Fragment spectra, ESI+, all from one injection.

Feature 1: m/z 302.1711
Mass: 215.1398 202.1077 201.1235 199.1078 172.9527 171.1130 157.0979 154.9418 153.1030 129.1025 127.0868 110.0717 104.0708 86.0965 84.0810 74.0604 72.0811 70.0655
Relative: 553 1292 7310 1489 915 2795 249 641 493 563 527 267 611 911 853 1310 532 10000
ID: Likely formula C13H23N3O5 ([M+H]+, ion C13H24N3O5+). Confidence 0.90. RT 32 s.
Peaks:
- m/z 70.0655 C4H8N+
- m/z 72.0811 C4H10N+
- m/z 74.0604 C3H8NO+
- m/z 84.0810 C5H10N+
- m/z 86.0965 C5H12N+
- m/z 104.0708 C4H10NO2+
- m/z 127.0868 C6H11N2O+
- m/z 129.1025 C6H13N2O+
- m/z 153.1030 C8H13N2O+
- m/z 171.1130 C8H15N2O2+
- m/z 199.1078 C9H15N2O3+
- m/z 201.1235 C9H17N2O3+
- m/z 202.1077 C9H16NO4+
- m/z 215.1398 C10H19N2O3+ (loss of C3H5NO2)

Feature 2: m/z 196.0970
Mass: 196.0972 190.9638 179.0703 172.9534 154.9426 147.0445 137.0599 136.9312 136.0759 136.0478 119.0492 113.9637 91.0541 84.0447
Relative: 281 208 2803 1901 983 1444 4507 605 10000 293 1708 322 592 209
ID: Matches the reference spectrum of Tyrosine methyl ester. Formula C10H13NO3, ion [M+H]+, structure COC(=O)C(N)Cc1ccc(O)cc1. A positional isomer or stereoisomer could give the same spectrum. RT 36 s.
Peaks:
- m/z 91.0541 C7H7+ benzyl/tropylium
- m/z 119.0492 C8H7O+ (loss of C2H7NO2)
- m/z 136.0759 C8H10NO+ tyrosine immonium
- m/z 137.0599 C8H9O2+ (loss of C2H5NO)
- m/z 147.0445 C9H7O2+ (loss of CH7NO)
- m/z 179.0703 C10H11O3+ (loss of NH3)
- m/z 196.0972 C10H14NO3+ precursor

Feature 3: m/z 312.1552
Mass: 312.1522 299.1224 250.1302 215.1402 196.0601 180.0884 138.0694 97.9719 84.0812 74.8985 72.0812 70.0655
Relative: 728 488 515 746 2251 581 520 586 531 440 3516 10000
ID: Ion formula C14H22N3O5+; adduct and structure open. Another ion of the same compound would help confirm this. Confidence 0.98. RT 41 s.
Peaks:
- m/z 70.0655 C4H8N+
- m/z 72.0812 C4H10N+
- m/z 84.0812 C5H10N+
- m/z 196.0601 C9H10NO4+
- m/z 312.1522 C14H22N3O5+ precursor

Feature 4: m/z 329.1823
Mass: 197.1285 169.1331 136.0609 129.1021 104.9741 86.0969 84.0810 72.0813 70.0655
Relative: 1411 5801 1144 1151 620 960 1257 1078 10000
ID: Likely formula C14H24N4O5 ([M+H]+, ion C14H25N4O5+). Confidence 0.97. RT 41 s.
Ranked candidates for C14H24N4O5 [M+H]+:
- Pro-Val-Asn, CC(C)C(NC(=O)C1CCCN1)C(=O)NC(CC(N)=O)C(=O)O: 48%
- not listed: 52%
Peaks:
- m/z 70.0655 C4H8N+
- m/z 72.0813 C4H10N+
- m/z 84.0810 C5H10N+
- m/z 86.0969 C5H12N+
- m/z 129.1021 C6H13N2O+
- m/z 136.0609 C4H10NO4+
- m/z 169.1331 C9H17N2O+
- m/z 197.1285 C10H17N2O2+

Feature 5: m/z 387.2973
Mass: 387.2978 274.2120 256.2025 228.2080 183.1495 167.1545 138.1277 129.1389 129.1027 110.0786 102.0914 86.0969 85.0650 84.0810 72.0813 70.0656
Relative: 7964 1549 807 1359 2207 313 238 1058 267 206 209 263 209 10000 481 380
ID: Likely formula C19H38N4O4 ([M+H]+, ion C19H39N4O4+). Confidence 0.97. RT 45 s.
Peaks:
- m/z 72.0813 C4H10N+
- m/z 84.0810 C5H10N+
- m/z 129.1389 C7H17N2+
- m/z 183.1495 C10H19N2O+
- m/z 228.2080 C12H26N3O+
- m/z 256.2025 C13H26N3O2+
- m/z 274.2120 C13H28N3O3+
- m/z 387.2978 C19H39N4O4+ precursor

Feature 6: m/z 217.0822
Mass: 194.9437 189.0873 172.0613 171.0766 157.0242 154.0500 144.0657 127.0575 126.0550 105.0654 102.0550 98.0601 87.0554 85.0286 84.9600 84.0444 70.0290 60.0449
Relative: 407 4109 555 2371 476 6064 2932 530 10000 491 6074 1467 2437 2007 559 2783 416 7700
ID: Ion formula C8H13N2O5+; adduct and structure open. Confidence 0.94. RT 51 s.
Peaks:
- m/z 60.0449 C2H6NO+
- m/z 70.0290 C3H4NO+
- m/z 84.0444 C4H6NO+
- m/z 85.0286 C4H5O2+
- m/z 87.0554 C3H7N2O+
- m/z 98.0601 C5H8NO+
- m/z 102.0550 C4H8NO2+
- m/z 105.0654 C3H9N2O2+
- m/z 126.0550 C6H8NO2+ (loss of C2H5NO3)
- m/z 144.0657 C6H10NO3+ (loss of C2H3NO2)
- m/z 154.0500 C7H8NO3+ (loss of CH5NO2)
- m/z 157.0242 C5H5N2O4+ (loss of C3H8O)
- m/z 171.0766 C7H11N2O3+ (loss of CH2O2)
- m/z 172.0613 C7H10NO4+ (loss of CH3NO)
- m/z 189.0873 C7H13N2O4+ (loss of CO)

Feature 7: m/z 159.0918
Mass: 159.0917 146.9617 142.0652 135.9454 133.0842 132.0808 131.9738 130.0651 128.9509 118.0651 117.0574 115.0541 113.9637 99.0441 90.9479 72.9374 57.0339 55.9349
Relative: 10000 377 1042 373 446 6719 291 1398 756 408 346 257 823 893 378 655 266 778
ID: Ion formula C10H11N2+; adduct and structure open. Confidence 1.00. RT 54 s.
Peaks:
- m/z 118.0651 C8H8N+ (loss of C2H3N)
- m/z 130.0651 C9H8N+ (loss of CH3N)
- m/z 132.0808 C9H10N+ (loss of HCN)
- m/z 142.0652 C10H8N+ (loss of NH3)
- m/z 159.0917 C10H11N2+ precursor

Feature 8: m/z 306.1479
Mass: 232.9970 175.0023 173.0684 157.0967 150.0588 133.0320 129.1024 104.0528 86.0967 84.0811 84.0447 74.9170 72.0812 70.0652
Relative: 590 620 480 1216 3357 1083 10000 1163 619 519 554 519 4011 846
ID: Likely formula C12H23N3O4S ([M+H]+, ion C12H24N3O4S+). Confidence 0.98. RT 55 s.
Ranked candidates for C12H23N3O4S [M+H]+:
- Val-Gly-Met, CSCCC(NC(=O)CNC(=O)C(N)C(C)C)C(=O)O: 23%
- Gly-Val-Met, CSCCC(NC(=O)C(NC(=O)CN)C(C)C)C(=O)O: 10%
- not listed: 67%
Peaks:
- m/z 70.0652 C4H8N+
- m/z 72.0812 C4H10N+
- m/z 84.0447 C4H6NO+
- m/z 84.0811 C5H10N+
- m/z 86.0967 C5H12N+
- m/z 104.0528 C4H10NS+
- m/z 129.1024 C6H13N2O+
- m/z 133.0320 C5H9O2S+
- m/z 150.0588 C5H12NO2S+
- m/z 157.0967 C7H13N2O2+

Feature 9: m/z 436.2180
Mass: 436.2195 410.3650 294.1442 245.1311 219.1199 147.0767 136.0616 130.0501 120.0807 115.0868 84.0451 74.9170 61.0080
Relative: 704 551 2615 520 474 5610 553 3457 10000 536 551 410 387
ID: Likely formula C20H29N5O6 ([M+H]+, ion C20H30N5O6+). Confidence 0.99. RT 55 s.
Ranked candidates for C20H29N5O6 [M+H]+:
- CC(N)C(=O)NC(C)C(=O)NC(Cc1ccccc1)C(=O)NC(CCC(N)=O)C(=O)O (in silico): 14%
- not listed: 86%
Peaks:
- m/z 84.0451 C4H6NO+
- m/z 115.0868 C5H11N2O+
- m/z 120.0807 C8H10N+
- m/z 130.0501 C5H8NO3+
- m/z 136.0616 C5H6N5+
- m/z 147.0767 C5H11N2O3+
- m/z 294.1442 C14H20N3O4+
- m/z 436.2195 C20H30N5O6+ precursor

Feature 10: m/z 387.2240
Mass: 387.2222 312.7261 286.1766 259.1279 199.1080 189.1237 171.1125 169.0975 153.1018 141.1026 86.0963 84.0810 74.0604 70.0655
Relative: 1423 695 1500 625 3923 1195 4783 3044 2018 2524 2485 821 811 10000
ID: Likely formula C17H30N4O6 ([M+H]+, ion C17H31N4O6+). Confidence 0.99. RT 66 s.
Ranked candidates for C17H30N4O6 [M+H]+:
- CC(NC(=O)C1CCCN1C(=O)C(N)C(C)O)C(=O)NC(C(=O)O)C(C)C (in silico): 20%
- not listed: 80%
Peaks:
- m/z 70.0655 C4H8N+
- m/z 74.0604 C3H8NO+
- m/z 84.0810 C5H10N+
- m/z 86.0963 C5H12N+
- m/z 141.1026 C7H13N2O+
- m/z 153.1018 C8H13N2O+
- m/z 169.0975 C8H13N2O2+
- m/z 171.1125 C8H15N2O2+
- m/z 189.1237 C8H17N2O3+
- m/z 199.1080 C9H15N2O3+
- m/z 286.1766 C13H24N3O4+
- m/z 387.2222 C17H31N4O6+ precursor

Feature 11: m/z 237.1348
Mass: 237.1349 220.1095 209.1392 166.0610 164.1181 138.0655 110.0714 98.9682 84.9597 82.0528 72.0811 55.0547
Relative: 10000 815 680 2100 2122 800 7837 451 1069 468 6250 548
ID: Ion formula C11H17N4O2+; adduct and structure open. Confidence 1.00. RT 77 s.
Peaks:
- m/z 55.0547 C4H7+
- m/z 72.0811 C4H10N+
- m/z 110.0714 C5H8N3+
- m/z 138.0655 C6H8N3O+ (loss of C5H9NO)
- m/z 164.1181 C9H14N3+ (loss of C2H3NO2)
- m/z 166.0610 C7H8N3O2+ (loss of C4H9N)
- m/z 209.1392 C10H17N4O+ (loss of CO)
- m/z 237.1349 C11H17N4O2+ precursor

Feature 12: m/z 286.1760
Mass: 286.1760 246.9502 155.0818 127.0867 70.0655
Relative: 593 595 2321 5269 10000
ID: Likely formula C13H23N3O4 ([M+H]+, ion C13H24N3O4+). Likely class: Polypeptides. Confidence 0.97. RT 83 s.
Peaks:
- m/z 70.0655 C4H8N+
- m/z 127.0867 C6H11N2O+
- m/z 155.0818 C7H11N2O2+
- m/z 286.1760 C13H24N3O4+ precursor

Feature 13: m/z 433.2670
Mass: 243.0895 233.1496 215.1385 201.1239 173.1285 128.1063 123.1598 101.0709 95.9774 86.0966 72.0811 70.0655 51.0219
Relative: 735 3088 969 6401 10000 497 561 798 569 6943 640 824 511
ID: Likely formula C19H36N4O7 ([M+H]+, ion C19H37N4O7+). Confidence 0.99. RT 92 s.
Ranked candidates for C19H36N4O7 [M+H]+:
- CC(C)CC(NC(=O)C(NC(=O)C(N)C(C)O)C(C)C)C(=O)NC(C(=O)O)C(C)O (in silico): 8%
- CCC(C)C(NC(=O)C(NC(=O)C(N)C(C)O)C(C)C)C(=O)NC(C(=O)O)C(C)O (in silico): 3%
- not listed: 89%
Peaks:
- m/z 70.0655 C4H8N+
- m/z 72.0811 C4H10N+
- m/z 86.0966 C5H12N+
- m/z 101.0709 C4H9N2O+
- m/z 128.1063 C7H14NO+
- m/z 173.1285 C8H17N2O2+
- m/z 201.1239 C9H17N2O3+
- m/z 215.1385 C10H19N2O3+
- m/z 233.1496 C10H21N2O4+

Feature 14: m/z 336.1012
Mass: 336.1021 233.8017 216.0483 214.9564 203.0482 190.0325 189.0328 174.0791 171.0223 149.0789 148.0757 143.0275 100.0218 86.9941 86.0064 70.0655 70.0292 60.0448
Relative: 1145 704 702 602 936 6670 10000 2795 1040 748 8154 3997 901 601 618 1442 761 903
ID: Likely formula C15H17N3O4S ([M+H]+, ion C15H18N3O4S+). Likely class: Carboxylic acids and derivatives. Confidence 0.93. RT 116 s.
Ranked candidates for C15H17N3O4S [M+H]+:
- O=C(O)CNC(=O)C1CSC(Cc2c[nH]c3ccc(O)cc23)N1 (in silico): 23%
- not listed: 77%
Peaks:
- m/z 60.0448 C2H6NO+
- m/z 70.0292 C3H4NO+
- m/z 70.0655 C4H8N+
- m/z 86.0064 C3H4NS+
- m/z 100.0218 C4H6NS+
- m/z 143.0275 C5H7N2OS+
- m/z 148.0757 C9H10NO+
- m/z 174.0791 C10H10N2O+•
- m/z 190.0325 C10H8NOS+
- m/z 203.0482 C7H11N2O3S+
- m/z 216.0483 C12H10NOS+
- m/z 336.1021 C15H18N3O4S+ precursor

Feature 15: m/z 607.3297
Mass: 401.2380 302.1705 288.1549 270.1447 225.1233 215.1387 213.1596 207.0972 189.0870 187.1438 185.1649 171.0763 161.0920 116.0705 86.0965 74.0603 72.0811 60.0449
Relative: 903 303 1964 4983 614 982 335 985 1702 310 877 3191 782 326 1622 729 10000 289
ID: Likely formula C25H46N6O11 ([M+H]+, ion C25H47N6O11+). Confidence 0.91. RT 118 s.
Peaks:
- m/z 72.0811 C4H10N+
- m/z 74.0603 C3H8NO+
- m/z 86.0965 C5H12N+
- m/z 161.0920 C6H13N2O3+
- m/z 171.0763 C7H11N2O3+
- m/z 185.1649 C10H21N2O+
- m/z 189.0870 C7H13N2O4+
- m/z 207.0972 C7H15N2O5+
- m/z 215.1387 C10H19N2O3+
- m/z 225.1233 C11H17N2O3+
- m/z 270.1447 C12H20N3O4+
- m/z 288.1549 C12H22N3O5+
- m/z 401.2380 C17H37O10+

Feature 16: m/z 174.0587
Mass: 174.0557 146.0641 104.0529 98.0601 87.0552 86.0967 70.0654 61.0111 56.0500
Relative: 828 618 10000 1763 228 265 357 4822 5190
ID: [M+H-H2O]+ of N-acetyl-dl-methionine (C7H13NO3S); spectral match. C(=O)(O)C(CCSC)N=C(C)O A positional isomer or stereoisomer could give the same spectrum. RT 122 s.
Peaks:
- m/z 56.0500 C3H6N+
- m/z 61.0111 C2H5S+
- m/z 98.0601 C5H8NO+ (loss of C2H4OS)
- m/z 104.0529 C4H10NS+ (loss of C3H2O2)
- m/z 146.0641 C6H12NOS+ (loss of CO)

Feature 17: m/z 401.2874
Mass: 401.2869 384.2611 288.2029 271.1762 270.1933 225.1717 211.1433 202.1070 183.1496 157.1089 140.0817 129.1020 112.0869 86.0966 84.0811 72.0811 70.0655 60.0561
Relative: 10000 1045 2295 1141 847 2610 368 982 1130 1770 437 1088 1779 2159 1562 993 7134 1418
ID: Likely formula C18H36N6O4 ([M+H]+, ion C18H37N6O4+). Confidence 0.98. RT 123 s.
Ranked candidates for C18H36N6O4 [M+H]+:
- Arg-Ile-Ile, CCC(C)C(NC(=O)C(NC(=O)C(N)CCCN=C(N)N)C(C)CC)C(=O)O: 8%
- Arg-Ile-Leu, CCC(C)C(NC(=O)C(N)CCCN=C(N)N)C(=O)NC(CC(C)C)C(=O)O: 4%
- Arg-Leu-Ile, CCC(C)C(NC(=O)C(CC(C)C)NC(=O)C(N)CCCN=C(N)N)C(=O)O: 4%
- not listed: 84%
Peaks:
- m/z 70.0655 C4H8N+
- m/z 72.0811 C4H10N+
- m/z 84.0811 C5H10N+
- m/z 86.0966 C5H12N+
- m/z 112.0869 C5H10N3+
- m/z 129.1020 C6H13N2O+
- m/z 140.0817 C6H10N3O+
- m/z 157.1089 C6H13N4O+
- m/z 183.1496 C10H19N2O+
- m/z 202.1070 C9H16NO4+
- m/z 211.1433 C11H19N2O2+
- m/z 225.1717 C11H21N4O+
- m/z 270.1933 C12H24N5O2+
- m/z 271.1762 C12H23N4O3+
- m/z 288.2029 C12H26N5O3+
- m/z 384.2611 C18H34N5O4+ (loss of NH3)
- m/z 401.2869 C18H37N6O4+ precursor

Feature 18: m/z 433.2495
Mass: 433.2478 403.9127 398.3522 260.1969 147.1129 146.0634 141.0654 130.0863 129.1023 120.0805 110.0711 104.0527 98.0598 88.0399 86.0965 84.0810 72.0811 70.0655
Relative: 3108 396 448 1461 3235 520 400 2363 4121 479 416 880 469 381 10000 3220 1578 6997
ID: Likely formula C19H36N4O5S ([M+H]+, ion C19H37N4O5S+). Confidence 0.91. RT 140 s.
Peaks:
- m/z 70.0655 C4H8N+
- m/z 72.0811 C4H10N+
- m/z 84.0810 C5H10N+
- m/z 86.0965 C5H12N+
- m/z 98.0598 C5H8NO+
- m/z 104.0527 C4H10NS+
- m/z 110.0711 C5H8N3+
- m/z 120.0805 C8H10N+
- m/z 129.1023 C6H13N2O+
- m/z 130.0863 C6H12NO2+
- m/z 141.0654 C6H9N2O2+
- m/z 146.0634 C6H12NOS+
- m/z 147.1129 C6H15N2O2+
- m/z 260.1969 C12H26N3O3+
- m/z 433.2478 C19H37N4O5S+ precursor

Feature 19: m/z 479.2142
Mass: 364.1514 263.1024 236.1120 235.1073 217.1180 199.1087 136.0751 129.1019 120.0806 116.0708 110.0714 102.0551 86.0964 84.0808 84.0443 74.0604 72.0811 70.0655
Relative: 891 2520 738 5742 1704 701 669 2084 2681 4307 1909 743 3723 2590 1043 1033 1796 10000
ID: Likely formula C22H30N4O8 ([M+H]+, ion C22H31N4O8+). Confidence 0.95. RT 146 s.
Ranked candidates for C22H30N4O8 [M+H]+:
- CC(O)C(NC(=O)C(Cc1ccccc1)NC(=O)C(N)CC(=O)O)C(=O)N1CCCC1C(=O)O (in silico): 20%
- not listed: 80%
Peaks:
- m/z 70.0655 C4H8N+
- m/z 72.0811 C4H10N+
- m/z 74.0604 C3H8NO+
- m/z 84.0443 C4H6NO+
- m/z 84.0808 C5H10N+
- m/z 86.0964 C5H12N+
- m/z 102.0551 C4H8NO2+
- m/z 110.0714 C5H8N3+
- m/z 116.0708 C5H10NO2+
- m/z 120.0806 C8H10N+
- m/z 129.1019 C6H13N2O+
- m/z 136.0751 C8H10NO+
- m/z 199.1087 C9H15N2O3+
- m/z 217.1180 C9H17N2O4+
- m/z 235.1073 C12H15N2O3+
- m/z 263.1024 C13H15N2O4+
- m/z 364.1514 C17H22N3O6+

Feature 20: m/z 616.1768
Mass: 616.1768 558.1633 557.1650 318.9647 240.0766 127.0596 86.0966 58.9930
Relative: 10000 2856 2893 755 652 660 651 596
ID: No annotation. RT 351 s.

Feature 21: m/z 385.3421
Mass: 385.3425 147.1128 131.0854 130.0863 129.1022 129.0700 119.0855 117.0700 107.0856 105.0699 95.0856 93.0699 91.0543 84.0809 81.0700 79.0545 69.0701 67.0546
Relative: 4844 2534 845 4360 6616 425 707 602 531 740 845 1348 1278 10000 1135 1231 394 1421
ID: Tentative: Lys-C16:0 (C22H44N2O3, [M+H]+), CCCCCCCCCCCCCCCC(=O)NC(CCCCN)C(=O)O, or a close isomer. Alternative with the same formula: CCCCCCCCCCCCCCCC(=O)NCCCCC(N)C(=O)O. RT 360 s.
Peaks:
- m/z 67.0546 C5H7+
- m/z 69.0701 C5H9+
- m/z 81.0700 C6H9+
- m/z 84.0809 C5H10N+
- m/z 95.0856 C7H11+
- m/z 129.1022 C6H13N2O+
- m/z 130.0863 C6H12NO2+
- m/z 147.1128 C6H15N2O2+
- m/z 385.3425 C22H45N2O3+ precursor

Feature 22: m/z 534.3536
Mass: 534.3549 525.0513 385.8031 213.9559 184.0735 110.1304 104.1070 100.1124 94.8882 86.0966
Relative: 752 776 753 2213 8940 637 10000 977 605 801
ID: [M+H]+ of LPC 19:2, C27H52NO7P (rule-based lipid annotation). The chain is known only by its carbons and double bonds. RT 379 s.
Peaks:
- m/z 86.0966 C5H12N+
- m/z 100.1124 C6H14N+
- m/z 104.1070 C5H14NO+
- m/z 184.0735 C5H15NO4P+
- m/z 534.3549 C27H53NO7P+ precursor

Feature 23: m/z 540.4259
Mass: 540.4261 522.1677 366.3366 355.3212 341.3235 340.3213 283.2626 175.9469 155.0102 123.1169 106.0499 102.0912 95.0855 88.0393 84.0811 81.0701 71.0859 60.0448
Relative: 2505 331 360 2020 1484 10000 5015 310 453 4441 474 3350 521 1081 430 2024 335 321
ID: Likely formula C31H57NO6 ([M+H]+, ion C31H58NO6+). Confidence 0.93. RT 434 s.
Ranked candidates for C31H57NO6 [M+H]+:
- CCCCCCCCCCCCCCCC(=O)OCCN1C(C)(C)CC(OC(=O)CCC(=O)O)CC1(C)C (in silico): 23%
- not listed: 77%
Peaks:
- m/z 81.0701 C6H9+
- m/z 84.0811 C5H10N+
- m/z 88.0393 C3H6NO2+
- m/z 95.0855 C7H11+
- m/z 102.0912 C5H12NO+
- m/z 106.0499 C3H8NO3+
- m/z 123.1169 C9H15+
- m/z 283.2626 C18H35O2+
- m/z 340.3213 C21H42NO2+
- m/z 355.3212 C22H43O3+
- m/z 540.4261 C31H58NO6+ precursor

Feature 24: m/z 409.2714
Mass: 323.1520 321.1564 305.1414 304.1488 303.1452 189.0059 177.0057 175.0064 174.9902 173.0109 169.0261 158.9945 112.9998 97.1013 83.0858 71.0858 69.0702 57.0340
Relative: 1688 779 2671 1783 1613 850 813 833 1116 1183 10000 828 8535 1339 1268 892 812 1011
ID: Ion formula C25H38NaO3+; adduct and structure open. Another ion of the same compound would help confirm this. Confidence 0.95. RT 450 s.
Peaks:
- m/z 57.0340 C3H5O+
- m/z 69.0702 C5H9+
- m/z 71.0858 C5H11+
- m/z 83.0858 C6H11+
- m/z 97.1013 C7H13+
- m/z 169.0261 C9H6NaO2+

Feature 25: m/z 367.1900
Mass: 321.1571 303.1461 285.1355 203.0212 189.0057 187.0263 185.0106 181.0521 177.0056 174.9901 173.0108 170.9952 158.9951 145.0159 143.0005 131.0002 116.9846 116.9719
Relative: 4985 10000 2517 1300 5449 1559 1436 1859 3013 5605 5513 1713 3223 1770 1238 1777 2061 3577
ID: Unknown. RT 451 s.

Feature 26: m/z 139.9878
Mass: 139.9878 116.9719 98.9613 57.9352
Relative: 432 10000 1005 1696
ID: Not annotated. RT 456 s.

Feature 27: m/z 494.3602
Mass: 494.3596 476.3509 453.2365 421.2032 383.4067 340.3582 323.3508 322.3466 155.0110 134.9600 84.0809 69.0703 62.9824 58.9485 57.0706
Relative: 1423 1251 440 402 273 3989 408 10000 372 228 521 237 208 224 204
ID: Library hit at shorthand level: LPE O-20:1 | C25H52NO6P | [M+H]+. RT 460 s.
Peaks:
- m/z 84.0809 C5H10N+
- m/z 155.0110 C3H8O5P+
- m/z 322.3466 C22H44N+
- m/z 340.3582 C22H46NO+
- m/z 494.3596 C25H53NO6P+ precursor

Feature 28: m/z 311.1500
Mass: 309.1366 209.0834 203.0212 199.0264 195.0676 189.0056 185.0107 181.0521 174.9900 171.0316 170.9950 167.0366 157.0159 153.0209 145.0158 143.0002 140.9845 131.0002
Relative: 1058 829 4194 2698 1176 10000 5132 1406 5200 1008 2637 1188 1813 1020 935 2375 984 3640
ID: Unassigned. RT 460 s.

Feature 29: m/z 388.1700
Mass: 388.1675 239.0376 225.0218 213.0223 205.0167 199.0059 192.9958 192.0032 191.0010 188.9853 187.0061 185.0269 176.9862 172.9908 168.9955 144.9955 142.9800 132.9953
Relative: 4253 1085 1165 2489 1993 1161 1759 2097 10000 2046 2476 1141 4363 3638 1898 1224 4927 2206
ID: No annotation. RT 464 s.

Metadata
Organism or sample type: Mus musculus
MS platform: Q Exactive
Preparation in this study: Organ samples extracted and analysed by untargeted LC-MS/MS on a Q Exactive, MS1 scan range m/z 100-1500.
Sex: female
Material: spleen
Project: ABX 3D Mouse Plates 22-28
Keywords: 3DMouse
